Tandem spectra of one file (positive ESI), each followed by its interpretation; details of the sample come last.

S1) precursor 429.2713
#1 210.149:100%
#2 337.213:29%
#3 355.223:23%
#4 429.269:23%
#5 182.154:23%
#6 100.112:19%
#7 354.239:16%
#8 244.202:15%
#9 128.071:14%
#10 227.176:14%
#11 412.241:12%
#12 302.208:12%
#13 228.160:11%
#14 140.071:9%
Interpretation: Likely formula C20H36N4O6 ([M+H]+, ion C20H37N4O6+). (p = 0.90). It comes off at 3.5 min.

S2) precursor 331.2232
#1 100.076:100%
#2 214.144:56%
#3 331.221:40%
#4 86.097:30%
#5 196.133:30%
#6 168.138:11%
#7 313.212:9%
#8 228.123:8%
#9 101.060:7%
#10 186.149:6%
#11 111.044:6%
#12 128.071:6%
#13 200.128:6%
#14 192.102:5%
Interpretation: Likely formula C16H30N2O5 ([M+H]+, ion C16H31N2O5+). (p = 0.92). It comes off at 3.6 min.

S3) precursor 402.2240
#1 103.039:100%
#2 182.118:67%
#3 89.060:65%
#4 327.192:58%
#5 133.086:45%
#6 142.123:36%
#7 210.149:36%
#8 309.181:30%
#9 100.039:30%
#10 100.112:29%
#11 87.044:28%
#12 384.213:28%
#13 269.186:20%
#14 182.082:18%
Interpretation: Best formula C18H31N3O7 as [M+H]+; not identified further. It comes off at 3.6 min.

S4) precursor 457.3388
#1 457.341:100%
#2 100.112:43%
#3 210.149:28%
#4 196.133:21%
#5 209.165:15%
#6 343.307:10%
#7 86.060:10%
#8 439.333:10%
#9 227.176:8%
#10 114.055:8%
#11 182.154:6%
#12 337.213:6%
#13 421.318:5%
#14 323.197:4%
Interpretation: Likely formula C23H44N4O5 ([M+H]+, ion C23H45N4O5+). (p = 0.97). It comes off at 3.6 min.

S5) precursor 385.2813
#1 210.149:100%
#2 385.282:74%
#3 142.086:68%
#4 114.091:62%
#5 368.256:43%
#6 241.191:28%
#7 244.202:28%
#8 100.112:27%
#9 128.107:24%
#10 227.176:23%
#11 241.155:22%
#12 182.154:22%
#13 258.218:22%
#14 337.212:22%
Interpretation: Likely formula C19H36N4O4 ([M+H]+, ion C19H37N4O4+). (p = 0.98). It comes off at 3.7 min.

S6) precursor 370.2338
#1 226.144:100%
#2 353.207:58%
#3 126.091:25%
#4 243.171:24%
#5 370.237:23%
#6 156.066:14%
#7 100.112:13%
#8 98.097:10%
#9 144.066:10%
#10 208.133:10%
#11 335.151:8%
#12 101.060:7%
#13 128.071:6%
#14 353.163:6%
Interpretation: The ion is C18H32N3O5+. (p = 0.91). It comes off at 3.7 min.

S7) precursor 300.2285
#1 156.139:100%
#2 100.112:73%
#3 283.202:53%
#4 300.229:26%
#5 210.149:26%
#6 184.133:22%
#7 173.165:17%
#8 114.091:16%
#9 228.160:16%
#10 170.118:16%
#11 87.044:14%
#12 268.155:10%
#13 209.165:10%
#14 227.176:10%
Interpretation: Likely formula C15H29N3O3 ([M+H]+, ion C15H30N3O3+). (p = 0.86). It comes off at 3.7 min.

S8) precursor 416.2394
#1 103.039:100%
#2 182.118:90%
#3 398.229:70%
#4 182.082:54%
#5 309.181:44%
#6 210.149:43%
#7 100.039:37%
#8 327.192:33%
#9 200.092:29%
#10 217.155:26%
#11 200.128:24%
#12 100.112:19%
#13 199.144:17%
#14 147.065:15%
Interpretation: Best ion formula, uncertain: C19H34N3O7+. (p = 0.56). It comes off at 3.7 min.

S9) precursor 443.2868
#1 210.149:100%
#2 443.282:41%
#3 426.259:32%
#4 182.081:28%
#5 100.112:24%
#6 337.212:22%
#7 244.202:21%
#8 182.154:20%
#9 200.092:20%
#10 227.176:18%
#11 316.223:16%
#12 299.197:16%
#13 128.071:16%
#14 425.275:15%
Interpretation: Likely formula C21H38N4O6 ([M+H]+, ion C21H39N4O6+). (p = 0.88). It comes off at 3.7 min.

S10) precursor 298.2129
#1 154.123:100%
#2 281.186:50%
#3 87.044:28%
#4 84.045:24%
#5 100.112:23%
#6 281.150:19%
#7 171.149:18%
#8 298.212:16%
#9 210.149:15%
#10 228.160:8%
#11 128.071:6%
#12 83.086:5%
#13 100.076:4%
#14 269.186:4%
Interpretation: Likely formula C15H27N3O3 ([M+H]+, ion C15H28N3O3+). (p = 0.86). It comes off at 3.8 min.

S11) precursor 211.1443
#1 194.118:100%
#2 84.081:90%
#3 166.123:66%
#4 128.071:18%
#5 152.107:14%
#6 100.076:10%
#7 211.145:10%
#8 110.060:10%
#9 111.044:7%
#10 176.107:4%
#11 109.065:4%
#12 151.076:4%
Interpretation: The ion is C11H19N2O2+. (p = 1.00). It comes off at 3.8 min.

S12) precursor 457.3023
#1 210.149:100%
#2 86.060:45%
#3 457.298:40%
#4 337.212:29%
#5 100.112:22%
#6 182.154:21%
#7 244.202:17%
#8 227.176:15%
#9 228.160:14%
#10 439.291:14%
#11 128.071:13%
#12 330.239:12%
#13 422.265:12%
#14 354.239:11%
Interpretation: Likely formula C22H40N4O6 ([M+H]+, ion C22H41N4O6+). (p = 0.98). It comes off at 3.8 min.
Chance of each structure for C22H40N4O6 [M+H]+: NC(=O)CCCCC(=O)NCCCCCCNC(=O)CCCCC(=O)NCCCC(=O)O (in silico) 0.16; something else 0.84

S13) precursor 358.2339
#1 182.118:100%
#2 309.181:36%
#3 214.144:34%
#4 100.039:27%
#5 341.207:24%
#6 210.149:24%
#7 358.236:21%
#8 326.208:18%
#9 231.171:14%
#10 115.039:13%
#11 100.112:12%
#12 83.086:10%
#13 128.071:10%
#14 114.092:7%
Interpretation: Likely formula C17H31N3O5 ([M+H]+, ion C17H32N3O5+). (p = 0.93). It comes off at 3.8 min.

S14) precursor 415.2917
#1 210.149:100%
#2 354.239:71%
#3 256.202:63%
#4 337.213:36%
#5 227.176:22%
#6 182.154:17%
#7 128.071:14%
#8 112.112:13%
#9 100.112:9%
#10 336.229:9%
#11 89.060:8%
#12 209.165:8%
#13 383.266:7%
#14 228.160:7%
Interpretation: The ion is C20H39N4O5+. (p = 0.94). It comes off at 3.8 min.

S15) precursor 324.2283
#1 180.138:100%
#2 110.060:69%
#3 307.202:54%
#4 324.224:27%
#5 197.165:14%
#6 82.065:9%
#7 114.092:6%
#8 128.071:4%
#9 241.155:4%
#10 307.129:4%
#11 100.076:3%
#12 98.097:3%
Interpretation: The ion is C17H30N3O3+. (p = 0.97). It comes off at 3.9 min.

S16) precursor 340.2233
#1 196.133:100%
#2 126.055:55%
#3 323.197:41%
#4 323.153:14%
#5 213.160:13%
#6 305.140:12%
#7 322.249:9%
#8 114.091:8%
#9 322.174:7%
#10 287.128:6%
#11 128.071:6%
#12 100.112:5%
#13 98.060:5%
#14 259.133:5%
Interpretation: The ion is C17H30N3O4+. (p = 0.91). It comes off at 3.9 min.

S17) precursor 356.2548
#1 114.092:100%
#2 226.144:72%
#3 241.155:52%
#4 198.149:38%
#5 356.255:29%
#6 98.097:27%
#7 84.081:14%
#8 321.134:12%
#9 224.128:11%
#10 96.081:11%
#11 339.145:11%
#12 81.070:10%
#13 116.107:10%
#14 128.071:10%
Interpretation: Likely formula C18H33N3O4 ([M+H]+, ion C18H34N3O4+). (p = 0.86). It comes off at 3.9 min.

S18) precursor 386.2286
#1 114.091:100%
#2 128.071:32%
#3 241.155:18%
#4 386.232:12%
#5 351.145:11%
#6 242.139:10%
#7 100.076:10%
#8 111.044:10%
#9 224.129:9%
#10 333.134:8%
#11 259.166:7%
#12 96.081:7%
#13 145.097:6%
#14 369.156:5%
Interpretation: Likely formula C18H31N3O6 ([M+H]+, ion C18H32N3O6+). (p = 0.80). It comes off at 3.9 min.

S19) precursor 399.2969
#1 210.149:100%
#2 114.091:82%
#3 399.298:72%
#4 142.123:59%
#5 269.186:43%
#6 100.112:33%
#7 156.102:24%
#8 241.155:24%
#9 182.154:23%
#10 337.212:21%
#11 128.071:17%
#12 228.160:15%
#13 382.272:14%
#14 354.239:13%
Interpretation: Likely formula C20H38N4O4 ([M+H]+, ion C20H39N4O4+). (p = 0.92). It comes off at 3.9 min.

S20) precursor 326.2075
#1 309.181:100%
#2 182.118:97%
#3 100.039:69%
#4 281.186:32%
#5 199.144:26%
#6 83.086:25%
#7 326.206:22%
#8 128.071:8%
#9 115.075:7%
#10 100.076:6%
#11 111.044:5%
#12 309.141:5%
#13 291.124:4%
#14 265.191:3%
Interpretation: The ion is C16H28N3O4+. (p = 0.98). It comes off at 4.0 min.

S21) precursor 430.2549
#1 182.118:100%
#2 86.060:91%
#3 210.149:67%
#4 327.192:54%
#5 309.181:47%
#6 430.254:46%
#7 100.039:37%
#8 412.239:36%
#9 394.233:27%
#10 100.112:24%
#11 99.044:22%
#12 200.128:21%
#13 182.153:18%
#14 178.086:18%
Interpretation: Likely formula C20H35N3O7 ([M+H]+, ion C20H36N3O7+). (p = 0.97). It comes off at 4.0 min.
Chance of each structure for C20H35N3O7 [M+H]+: O=C(O)CCCNC(=O)CCCCC(=O)NCCCCCCNC(=O)CCC(=O)O (in silico) 0.17; something else 0.83

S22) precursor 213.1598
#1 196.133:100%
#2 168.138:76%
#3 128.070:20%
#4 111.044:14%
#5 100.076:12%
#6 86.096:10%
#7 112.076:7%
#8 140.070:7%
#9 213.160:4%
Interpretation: The ion is C11H21N2O2+. (p = 1.00). It comes off at 4.0 min.

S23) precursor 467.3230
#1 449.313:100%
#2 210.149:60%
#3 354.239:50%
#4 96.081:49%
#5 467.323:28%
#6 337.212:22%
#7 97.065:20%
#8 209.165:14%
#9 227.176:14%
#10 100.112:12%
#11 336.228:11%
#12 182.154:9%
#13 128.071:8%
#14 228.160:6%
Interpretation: The ion is C24H43N4O5+. Class: Lactams. (p = 0.99). It comes off at 4.0 min.

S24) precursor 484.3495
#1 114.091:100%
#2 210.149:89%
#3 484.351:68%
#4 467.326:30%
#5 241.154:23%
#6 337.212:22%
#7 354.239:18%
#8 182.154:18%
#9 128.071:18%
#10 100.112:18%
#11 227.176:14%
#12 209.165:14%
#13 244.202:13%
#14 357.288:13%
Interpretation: Likely formula C24H45N5O5 ([M+H]+, ion C24H46N5O5+). (p = 0.98). It comes off at 4.0 min.

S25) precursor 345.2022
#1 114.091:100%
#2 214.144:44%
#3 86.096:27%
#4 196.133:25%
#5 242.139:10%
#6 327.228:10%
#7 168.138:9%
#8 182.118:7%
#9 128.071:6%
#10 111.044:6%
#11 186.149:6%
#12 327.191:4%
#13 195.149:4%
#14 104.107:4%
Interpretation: Likely formula C16H28N2O6 ([M+H]+, ion C16H29N2O6+). (p = 0.97). It comes off at 4.0 min.

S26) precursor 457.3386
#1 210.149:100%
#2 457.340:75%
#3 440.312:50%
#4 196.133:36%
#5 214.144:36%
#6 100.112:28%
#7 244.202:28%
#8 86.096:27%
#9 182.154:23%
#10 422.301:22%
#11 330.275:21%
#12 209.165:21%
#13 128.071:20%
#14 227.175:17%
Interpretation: Likely formula C23H44N4O5 ([M+H]+, ion C23H45N4O5+). (p = 0.87). It comes off at 4.1 min.

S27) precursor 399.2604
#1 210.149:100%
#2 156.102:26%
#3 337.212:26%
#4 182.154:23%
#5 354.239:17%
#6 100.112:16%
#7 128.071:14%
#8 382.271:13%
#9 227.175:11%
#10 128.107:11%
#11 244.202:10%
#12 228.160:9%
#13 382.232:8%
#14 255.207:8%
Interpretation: Likely formula C19H34N4O5 ([M+H]+, ion C19H35N4O5+). (p = 0.87). It comes off at 4.1 min.

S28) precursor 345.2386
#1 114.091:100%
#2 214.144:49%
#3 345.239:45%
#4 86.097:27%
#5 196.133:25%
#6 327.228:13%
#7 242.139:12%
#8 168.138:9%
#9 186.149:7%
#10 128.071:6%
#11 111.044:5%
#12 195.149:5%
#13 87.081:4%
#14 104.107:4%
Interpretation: Likely formula C17H32N2O5 ([M+H]+, ion C17H33N2O5+). (p = 0.98). It comes off at 4.1 min.

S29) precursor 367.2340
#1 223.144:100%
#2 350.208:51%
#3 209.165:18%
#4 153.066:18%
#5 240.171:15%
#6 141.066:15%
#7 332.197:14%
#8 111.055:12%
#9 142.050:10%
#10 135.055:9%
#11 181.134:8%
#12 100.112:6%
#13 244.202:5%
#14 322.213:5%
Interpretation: Likely formula C18H30N4O4 ([M+H]+, ion C18H31N4O4+). (p = 0.72). It comes off at 4.1 min.

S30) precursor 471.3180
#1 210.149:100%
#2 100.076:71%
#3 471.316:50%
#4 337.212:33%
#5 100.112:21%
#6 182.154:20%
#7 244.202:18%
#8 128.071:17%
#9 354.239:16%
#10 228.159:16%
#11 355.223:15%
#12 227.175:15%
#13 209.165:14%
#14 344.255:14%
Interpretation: Likely formula C23H42N4O6 ([M+H]+, ion C23H43N4O6+). (p = 0.87). It comes off at 4.1 min.

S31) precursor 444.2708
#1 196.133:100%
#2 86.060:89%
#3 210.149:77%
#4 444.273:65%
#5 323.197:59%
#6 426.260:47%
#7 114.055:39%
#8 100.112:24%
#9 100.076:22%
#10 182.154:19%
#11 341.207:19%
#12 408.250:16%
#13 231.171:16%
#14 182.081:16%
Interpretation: Best ion formula, uncertain: C21H38N3O7+. (p = 0.57). It comes off at 4.1 min.

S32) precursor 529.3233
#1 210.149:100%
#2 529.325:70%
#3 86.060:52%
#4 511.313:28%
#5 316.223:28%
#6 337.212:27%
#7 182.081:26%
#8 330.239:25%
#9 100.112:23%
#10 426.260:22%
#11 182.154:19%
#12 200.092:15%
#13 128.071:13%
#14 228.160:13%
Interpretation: Likely formula C25H44N4O8 ([M+H]+, ion C25H45N4O8+). Class: Carboxylic acids and derivatives. (p = 0.96). It comes off at 4.1 min.

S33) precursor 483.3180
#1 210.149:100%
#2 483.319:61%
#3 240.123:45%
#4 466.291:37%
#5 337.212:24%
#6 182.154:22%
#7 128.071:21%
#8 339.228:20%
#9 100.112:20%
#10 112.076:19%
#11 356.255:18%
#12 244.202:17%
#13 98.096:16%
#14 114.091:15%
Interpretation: Likely formula C24H42N4O6 ([M+H]+, ion C24H43N4O6+). (p = 0.74). It comes off at 4.1 min.

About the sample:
Source given for the study: environmental samples
Instrument: Q Exactive
Preparation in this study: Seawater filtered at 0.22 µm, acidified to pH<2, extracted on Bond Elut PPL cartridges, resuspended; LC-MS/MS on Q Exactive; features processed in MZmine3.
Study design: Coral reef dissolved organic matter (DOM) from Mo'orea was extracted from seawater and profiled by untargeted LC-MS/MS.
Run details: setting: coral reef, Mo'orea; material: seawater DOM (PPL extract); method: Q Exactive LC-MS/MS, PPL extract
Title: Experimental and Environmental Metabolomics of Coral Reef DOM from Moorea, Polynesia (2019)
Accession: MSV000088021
